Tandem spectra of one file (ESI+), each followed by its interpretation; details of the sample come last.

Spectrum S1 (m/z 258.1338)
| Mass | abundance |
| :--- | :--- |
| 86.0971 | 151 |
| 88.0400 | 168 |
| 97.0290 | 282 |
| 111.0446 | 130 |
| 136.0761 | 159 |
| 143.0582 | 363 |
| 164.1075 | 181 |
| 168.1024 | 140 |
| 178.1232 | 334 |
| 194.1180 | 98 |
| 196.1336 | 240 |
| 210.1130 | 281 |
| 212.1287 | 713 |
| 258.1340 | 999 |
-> Composition C12H20NO5+; not identified further. Likely class: Carboxylic acids and derivatives. It comes off at 306 s.
Peak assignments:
- 258.1340 C12H20NO5+ precursor
- 212.1287 C11H18NO3+ loss of CH2O2
- 210.1130 C11H16NO3+ loss of CH4O2
- 196.1336 C11H18NO2+ loss of CH2O3
- 194.1180 C11H16NO2+ loss of CH2O2 + H2O
- 178.1232 C11H16NO+ loss of CH4O4
- 168.1024 C9H14NO2+ loss of C3H6O3
- 164.1075 C10H14NO+ loss of C2H6O4
- 136.0761 C8H10NO+
- 111.0446 C6H7O2+
- 97.0290 C5H5O2+
- 88.0400 C3H6NO2+
- 86.0971 C5H12N+

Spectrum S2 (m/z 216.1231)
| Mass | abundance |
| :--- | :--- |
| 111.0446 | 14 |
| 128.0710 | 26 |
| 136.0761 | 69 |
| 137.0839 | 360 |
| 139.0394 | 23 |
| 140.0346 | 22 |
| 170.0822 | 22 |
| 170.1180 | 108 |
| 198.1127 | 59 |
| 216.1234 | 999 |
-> Composition C10H18NO4+; not identified further. It comes off at 307 s.
Peak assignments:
- 216.1234 C10H18NO4+ precursor
- 198.1127 C10H16NO3+ loss of H2O
- 170.1180 C9H16NO2+ loss of CH2O2
- 170.0822 C8H12NO3+ loss of C2H6O
- 139.0394 C7H7O3+ loss of C3H11NO
- 137.0839 C8H11NO+•
- 136.0761 C8H10NO+ loss of C2H8O3
- 128.0710 C6H10NO2+ loss of C4H8O2
- 111.0446 C6H7O2+

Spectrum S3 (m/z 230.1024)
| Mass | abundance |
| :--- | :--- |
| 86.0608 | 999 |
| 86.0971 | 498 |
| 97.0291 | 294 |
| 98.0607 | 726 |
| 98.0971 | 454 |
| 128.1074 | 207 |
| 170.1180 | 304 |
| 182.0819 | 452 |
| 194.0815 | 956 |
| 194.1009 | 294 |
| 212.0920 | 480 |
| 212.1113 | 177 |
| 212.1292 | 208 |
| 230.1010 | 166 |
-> Composition C10H16NO5+; not identified further. It comes off at 307 s.
Peak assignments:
- 230.1010 C10H16NO5+ precursor
- 212.0920 C10H14NO4+ loss of H2O
- 194.0815 C10H12NO3+ loss of 2 H2O
- 182.0819 C9H12NO3+ loss of CH4O2
- 128.1074 C7H14NO+
- 98.0971 C6H12N+
- 98.0607 C5H8NO+
- 97.0291 C5H5O2+
- 86.0971 C5H12N+
- 86.0608 C4H8NO+

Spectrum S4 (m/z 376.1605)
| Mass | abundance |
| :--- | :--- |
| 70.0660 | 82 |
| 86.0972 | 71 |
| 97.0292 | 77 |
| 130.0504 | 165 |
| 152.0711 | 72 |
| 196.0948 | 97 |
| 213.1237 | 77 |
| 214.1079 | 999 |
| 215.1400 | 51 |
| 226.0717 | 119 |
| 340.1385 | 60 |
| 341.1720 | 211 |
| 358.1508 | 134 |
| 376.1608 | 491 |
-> Composition C16H26NO9+; not identified further. It comes off at 310 s.
Peak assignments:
- 376.1608 C16H26NO9+ precursor
- 358.1508 C16H24NO8+ loss of H2O
- 226.0717 C10H12NO5+
- 214.1079 C10H16NO4+
- 152.0711 C8H10NO2+
- 130.0504 C5H8NO3+
- 97.0292 C5H5O2+
- 86.0972 C5H12N+
- 70.0660 C4H8N+

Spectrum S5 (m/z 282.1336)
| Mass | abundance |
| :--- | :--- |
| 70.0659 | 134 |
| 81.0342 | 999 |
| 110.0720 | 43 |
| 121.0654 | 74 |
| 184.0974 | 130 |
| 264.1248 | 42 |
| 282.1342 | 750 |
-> Best ion formula, uncertain: C14H20NO5+. It comes off at 310 s.
Peak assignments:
- 282.1342 C14H20NO5+ precursor
- 264.1248 C14H18NO4+ loss of H2O
- 184.0974 C9H14NO3+ loss of C5H6O2
- 121.0654 C8H9O+
- 81.0342 C5H5O+
- 70.0659 C4H8N+

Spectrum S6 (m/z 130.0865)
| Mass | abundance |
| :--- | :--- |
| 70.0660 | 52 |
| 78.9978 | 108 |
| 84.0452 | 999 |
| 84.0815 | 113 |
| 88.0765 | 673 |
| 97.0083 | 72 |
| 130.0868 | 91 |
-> Composition C6H12NO2+; not identified further. It comes off at 310 s.
Peak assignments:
- 130.0868 C6H12NO2+ precursor
- 88.0765 C4H10NO+ loss of C2H2O
- 84.0815 C5H10N+ loss of CH2O2
- 84.0452 C4H6NO+ loss of C2H6O
- 70.0660 C4H8N+ loss of C2H4O2

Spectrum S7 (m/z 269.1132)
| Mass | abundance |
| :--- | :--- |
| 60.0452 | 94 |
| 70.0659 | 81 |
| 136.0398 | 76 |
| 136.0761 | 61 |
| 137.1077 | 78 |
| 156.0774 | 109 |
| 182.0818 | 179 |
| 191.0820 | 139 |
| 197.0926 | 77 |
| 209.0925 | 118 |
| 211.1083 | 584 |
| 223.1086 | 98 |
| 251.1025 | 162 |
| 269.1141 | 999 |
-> Composition C12H17N2O5+; not identified further. Likely class: Carboxylic acids and derivatives. It comes off at 311 s.
Peak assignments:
- 269.1141 C12H17N2O5+ precursor
- 223.1086 C11H15N2O3+ loss of CH2O2
- 211.1083 C10H15N2O3+ loss of C2H2O2
- 209.0925 C10H13N2O3+ loss of C2H4O2
- 197.0926 C9H13N2O3+ loss of C3H4O2
- 191.0820 C10H11N2O2+ loss of C2H6O3
- 182.0818 C9H12NO3+ loss of C3H5NO2
- 137.1077 C8H13N2+
- 136.0761 C8H10NO+
- 136.0398 C7H6NO2+
- 70.0659 C4H8N+
- 60.0452 C2H6NO+

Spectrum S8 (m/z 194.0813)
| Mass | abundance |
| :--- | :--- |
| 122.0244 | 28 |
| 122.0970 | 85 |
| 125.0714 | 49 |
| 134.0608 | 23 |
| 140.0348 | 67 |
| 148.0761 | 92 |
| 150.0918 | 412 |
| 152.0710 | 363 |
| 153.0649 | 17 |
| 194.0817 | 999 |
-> Composition C10H12NO3+; not identified further. It comes off at 311 s.
Peak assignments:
- 194.0817 C10H12NO3+ precursor
- 152.0710 C8H10NO2+ loss of C2H2O
- 150.0918 C9H12NO+ loss of CO2
- 148.0761 C9H10NO+ loss of CH2O2
- 140.0348 C6H6NO3+ loss of C4H6
- 134.0608 C8H8NO+ loss of C2H4O2
- 122.0970 C8H12N+ loss of C2O3
- 122.0244 C6H4NO2+ loss of C4H8O

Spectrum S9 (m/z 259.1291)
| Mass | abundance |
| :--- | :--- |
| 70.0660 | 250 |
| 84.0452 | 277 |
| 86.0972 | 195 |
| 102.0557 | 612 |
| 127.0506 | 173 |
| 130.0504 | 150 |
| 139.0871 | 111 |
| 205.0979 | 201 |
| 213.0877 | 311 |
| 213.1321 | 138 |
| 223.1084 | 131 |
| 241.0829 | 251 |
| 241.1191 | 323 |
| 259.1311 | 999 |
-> Best ion formula, uncertain: C11H19N2O5+. It comes off at 312 s.
Peak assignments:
- 259.1311 C11H19N2O5+ precursor
- 241.1191 C11H17N2O4+ loss of H2O
- 223.1084 C11H15N2O3+ loss of 2 H2O
- 213.0877 C9H13N2O4+ loss of C2H6O
- 205.0979 C11H13N2O2+ loss of 3 H2O
- 139.0871 C7H11N2O+
- 130.0504 C5H8NO3+
- 127.0506 C5H7N2O2+
- 102.0557 C4H8NO2+
- 86.0972 C5H12N+
- 84.0452 C4H6NO+
- 70.0660 C4H8N+

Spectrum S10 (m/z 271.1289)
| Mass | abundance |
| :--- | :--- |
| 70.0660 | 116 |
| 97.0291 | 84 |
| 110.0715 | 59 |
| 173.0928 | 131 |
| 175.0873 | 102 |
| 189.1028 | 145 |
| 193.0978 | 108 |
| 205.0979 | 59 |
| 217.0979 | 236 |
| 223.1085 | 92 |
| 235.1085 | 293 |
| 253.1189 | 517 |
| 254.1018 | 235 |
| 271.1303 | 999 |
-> Composition C12H19N2O5+; not identified further. It comes off at 313 s.
Peak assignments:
- 271.1303 C12H19N2O5+ precursor
- 253.1189 C12H17N2O4+ loss of H2O
- 235.1085 C12H15N2O3+ loss of 2 H2O
- 223.1085 C11H15N2O3+ loss of CH4O2
- 217.0979 C12H13N2O2+ loss of 3 H2O
- 205.0979 C11H13N2O2+ loss of CH6O3
- 193.0978 C10H13N2O2+ loss of C2H6O3
- 189.1028 C11H13N2O+ loss of CH6O4
- 175.0873 C10H11N2O+ loss of C2H8O4
- 173.0928 C7H13N2O3+ loss of C5H6O2
- 97.0291 C5H5O2+
- 70.0660 C4H8N+

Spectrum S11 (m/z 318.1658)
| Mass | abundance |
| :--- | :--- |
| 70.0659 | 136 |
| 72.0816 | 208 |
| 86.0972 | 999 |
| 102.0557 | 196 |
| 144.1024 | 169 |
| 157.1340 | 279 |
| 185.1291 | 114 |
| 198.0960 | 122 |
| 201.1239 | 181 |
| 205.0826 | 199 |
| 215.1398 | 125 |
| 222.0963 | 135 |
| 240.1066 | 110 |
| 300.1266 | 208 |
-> Ion C13H24N3O6+, likely [M+H]+ of C13H23N3O6; structure open. It comes off at 314 s.
Peak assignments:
- 215.1398 C10H19N2O3+
- 205.0826 C7H13N2O5+
- 201.1239 C9H17N2O3+
- 185.1291 C9H17N2O2+
- 157.1340 C8H17N2O+
- 144.1024 C7H14NO2+
- 102.0557 C4H8NO2+
- 86.0972 C5H12N+
- 72.0816 C4H10N+
- 70.0659 C4H8N+
Ranked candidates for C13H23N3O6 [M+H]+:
- Ile-Ala-Asp, CCC(C)C(N)C(=O)NC(C)C(=O)NC(CC(=O)O)C(=O)O, p=19%
- Leu-Ala-Asp, CC(C)CC(N)C(=O)NC(C)C(=O)NC(CC(=O)O)C(=O)O, p=4%
- not listed, p=77%

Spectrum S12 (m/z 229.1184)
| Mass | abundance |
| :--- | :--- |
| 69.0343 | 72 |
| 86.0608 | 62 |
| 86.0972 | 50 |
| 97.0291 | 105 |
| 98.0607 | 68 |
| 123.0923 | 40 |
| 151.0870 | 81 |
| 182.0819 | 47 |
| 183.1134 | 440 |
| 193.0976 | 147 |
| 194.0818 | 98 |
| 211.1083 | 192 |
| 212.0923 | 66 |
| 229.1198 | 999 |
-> Composition C10H17N2O4+; not identified further. It comes off at 314 s.
Peak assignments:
- 229.1198 C10H17N2O4+ precursor
- 212.0923 C10H14NO4+ loss of NH3
- 211.1083 C10H15N2O3+ loss of H2O
- 194.0818 C10H12NO3+ loss of H2O + NH3
- 193.0976 C10H13N2O2+ loss of 2 H2O
- 183.1134 C9H15N2O2+ loss of CH2O2
- 182.0819 C9H12NO3+ loss of CH5NO
- 151.0870 C8H11N2O+ loss of C2H6O3
- 123.0923 C7H11N2+
- 98.0607 C5H8NO+
- 97.0291 C5H5O2+
- 86.0972 C5H12N+
- 86.0608 C4H8NO+
- 69.0343 C4H5O+

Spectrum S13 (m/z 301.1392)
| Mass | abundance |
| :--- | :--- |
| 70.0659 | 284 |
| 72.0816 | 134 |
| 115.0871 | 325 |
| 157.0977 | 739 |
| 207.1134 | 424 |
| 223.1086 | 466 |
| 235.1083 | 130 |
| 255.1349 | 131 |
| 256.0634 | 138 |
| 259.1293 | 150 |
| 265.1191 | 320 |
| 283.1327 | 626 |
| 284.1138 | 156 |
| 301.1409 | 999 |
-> Composition C13H21N2O6+; not identified further. Likely class: Carboxylic acids and derivatives. It comes off at 314 s.
Peak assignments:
- 301.1409 C13H21N2O6+ precursor
- 284.1138 C13H18NO6+ loss of NH3
- 265.1191 C13H17N2O4+ loss of 2 H2O
- 259.1293 C11H19N2O5+ loss of C2H2O
- 255.1349 C12H19N2O4+ loss of CH2O2
- 235.1083 C12H15N2O3+ loss of CH6O3
- 223.1086 C11H15N2O3+ loss of C2H6O3
- 207.1134 C11H15N2O2+ loss of C2H6O4
- 157.0977 C7H13N2O2+
- 115.0871 C5H11N2O+
- 72.0816 C4H10N+
- 70.0659 C4H8N+

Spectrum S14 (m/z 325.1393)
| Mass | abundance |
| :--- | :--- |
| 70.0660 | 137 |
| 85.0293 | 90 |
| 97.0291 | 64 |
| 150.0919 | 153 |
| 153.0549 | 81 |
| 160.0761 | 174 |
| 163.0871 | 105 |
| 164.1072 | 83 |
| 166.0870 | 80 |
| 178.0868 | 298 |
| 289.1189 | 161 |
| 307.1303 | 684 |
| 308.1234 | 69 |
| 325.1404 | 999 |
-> Composition C15H21N2O6+; not identified further. It comes off at 314 s.
Peak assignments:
- 325.1404 C15H21N2O6+ precursor
- 307.1303 C15H19N2O5+ loss of H2O
- 289.1189 C15H17N2O4+ loss of 2 H2O
- 178.0868 C10H12NO2+
- 166.0870 C9H12NO2+
- 164.1072 C10H14NO+
- 163.0871 C9H11N2O+
- 160.0761 C10H10NO+
- 153.0549 C8H9O3+
- 150.0919 C9H12NO+
- 97.0291 C5H5O2+
- 85.0293 C4H5O2+
- 70.0660 C4H8N+

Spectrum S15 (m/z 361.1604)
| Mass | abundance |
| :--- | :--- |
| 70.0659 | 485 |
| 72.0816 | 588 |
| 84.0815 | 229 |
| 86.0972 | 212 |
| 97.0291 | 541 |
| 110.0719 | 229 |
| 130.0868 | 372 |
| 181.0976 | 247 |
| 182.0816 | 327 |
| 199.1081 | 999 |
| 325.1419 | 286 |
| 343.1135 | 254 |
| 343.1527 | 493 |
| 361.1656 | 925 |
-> Unassigned. It comes off at 315 s.

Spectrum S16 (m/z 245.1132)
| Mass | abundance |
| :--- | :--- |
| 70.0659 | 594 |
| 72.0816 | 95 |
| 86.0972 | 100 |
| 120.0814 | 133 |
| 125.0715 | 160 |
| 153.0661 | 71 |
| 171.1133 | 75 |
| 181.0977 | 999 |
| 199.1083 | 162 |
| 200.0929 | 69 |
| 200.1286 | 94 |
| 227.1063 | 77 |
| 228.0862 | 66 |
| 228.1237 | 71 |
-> Composition C10H17N2O5+; not identified further. Likely class: Carboxylic acids and derivatives. It comes off at 316 s.
Peak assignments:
- 200.0929 C9H14NO4+ loss of CH3NO
- 199.1083 C9H15N2O3+ loss of CH2O2
- 181.0977 C9H13N2O2+ loss of CH2O2 + H2O
- 171.1133 C8H15N2O2+ loss of C2H2O3
- 153.0661 C7H9N2O2+ loss of C3H8O3
- 125.0715 C6H9N2O+
- 120.0814 C8H10N+
- 86.0972 C5H12N+
- 72.0816 C4H10N+
- 70.0659 C4H8N+

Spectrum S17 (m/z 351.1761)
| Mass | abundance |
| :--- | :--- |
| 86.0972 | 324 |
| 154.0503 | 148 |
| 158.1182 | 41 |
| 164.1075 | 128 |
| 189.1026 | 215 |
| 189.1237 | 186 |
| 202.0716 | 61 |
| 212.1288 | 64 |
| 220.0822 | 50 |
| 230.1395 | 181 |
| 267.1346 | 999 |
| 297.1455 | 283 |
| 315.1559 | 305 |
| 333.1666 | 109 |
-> Ion C14H27N2O8+, likely [M+H]+ of C14H26N2O8; structure open. Likely class: Carboxylic acids and derivatives. It comes off at 317 s.
Peak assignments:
- 333.1666 C14H25N2O7+ loss of H2O
- 315.1559 C14H23N2O6+ loss of 2 H2O
- 297.1455 C14H21N2O5+ loss of 3 H2O
- 267.1346 C13H19N2O4+ loss of CH8O4
- 230.1395 C11H20NO4+
- 220.0822 C8H14NO6+
- 212.1288 C11H18NO3+
- 202.0716 C8H12NO5+
- 189.1237 C8H17N2O3+
- 189.1026 C11H13N2O+
- 164.1075 C10H14NO+
- 158.1182 C8H16NO2+
- 154.0503 C7H8NO3+
- 86.0972 C5H12N+
Ranked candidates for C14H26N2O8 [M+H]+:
- CC(C)CC(NCC(=O)C(O)C(O)C(O)CO)C(=O)NCC(=O)O (in silico), p=10%
- CC(C)CC(NC(C=O)C(O)C(O)C(O)CO)C(=O)NCC(=O)O (in silico), p=3%
- not listed, p=87%

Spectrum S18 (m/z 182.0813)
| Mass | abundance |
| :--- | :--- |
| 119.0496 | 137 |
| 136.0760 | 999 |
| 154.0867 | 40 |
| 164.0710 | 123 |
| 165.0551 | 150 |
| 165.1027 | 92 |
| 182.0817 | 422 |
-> Composition C9H12NO3+; not identified further. Likely class: Carboxylic acids and derivatives. It comes off at 318 s.
Peak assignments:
- 182.0817 C9H12NO3+ precursor
- 165.0551 C9H9O3+ loss of NH3
- 164.0710 C9H10NO2+ loss of H2O
- 154.0867 C8H12NO2+ loss of CO
- 136.0760 C8H10NO+ loss of CH2O2
- 119.0496 C8H7O+ loss of CH5NO2

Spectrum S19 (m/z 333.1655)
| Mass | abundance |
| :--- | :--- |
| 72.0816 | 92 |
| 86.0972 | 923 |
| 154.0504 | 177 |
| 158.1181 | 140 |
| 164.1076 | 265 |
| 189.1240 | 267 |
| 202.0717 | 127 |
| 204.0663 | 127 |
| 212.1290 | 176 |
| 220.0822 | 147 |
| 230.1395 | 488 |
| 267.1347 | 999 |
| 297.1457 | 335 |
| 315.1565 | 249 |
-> Composition C14H25N2O7+; not identified further. Likely class: Carboxylic acids and derivatives. It comes off at 319 s.
Peak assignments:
- 315.1565 C14H23N2O6+ loss of H2O
- 297.1457 C14H21N2O5+ loss of 2 H2O
- 267.1347 C13H19N2O4+ loss of CH6O3
- 230.1395 C11H20NO4+
- 220.0822 C8H14NO6+
- 212.1290 C11H18NO3+
- 204.0663 C11H10NO3+
- 202.0717 C8H12NO5+
- 189.1240 C8H17N2O3+
- 164.1076 C10H14NO+
- 158.1181 C8H16NO2+
- 154.0504 C7H8NO3+
- 86.0972 C5H12N+
- 72.0816 C4H10N+

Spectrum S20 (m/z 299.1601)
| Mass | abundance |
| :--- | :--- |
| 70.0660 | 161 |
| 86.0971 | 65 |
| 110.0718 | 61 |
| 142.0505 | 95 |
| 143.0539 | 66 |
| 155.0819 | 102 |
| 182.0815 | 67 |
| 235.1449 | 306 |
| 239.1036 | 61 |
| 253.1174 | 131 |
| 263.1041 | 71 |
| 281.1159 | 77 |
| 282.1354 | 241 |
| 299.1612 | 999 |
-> Best ion formula, uncertain: C14H23N2O5+. It comes off at 319 s.
Peak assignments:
- 299.1612 C14H23N2O5+ precursor
- 282.1354 C14H20NO5+ loss of NH3
- 239.1036 C11H15N2O4+ loss of C3H8O
- 235.1449 C13H19N2O2+ loss of CH2O2 + H2O
- 182.0815 C9H12NO3+
- 155.0819 C7H11N2O2+
- 142.0505 C6H8NO3+
- 86.0971 C5H12N+
- 70.0660 C4H8N+

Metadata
Source given for the study: cereal vinegar sediment (food)
Instrument: Q Exactive HF-X
Preparation in this study: 100 mg sediment extracted with 80% methanol containing 2-chlorophenylalanine, bead grinding, ultrasonication, centrifugation, 0.22 um filtration. Vanquish UHPLC, HSS T3 column, Q Exactive HF-X, positive mode, DDA HCD.
Method: positive mode, HSS T3, Q Exactive HF-X
Extract: 80% methanol
Material: cereal vinegar sediment
Project: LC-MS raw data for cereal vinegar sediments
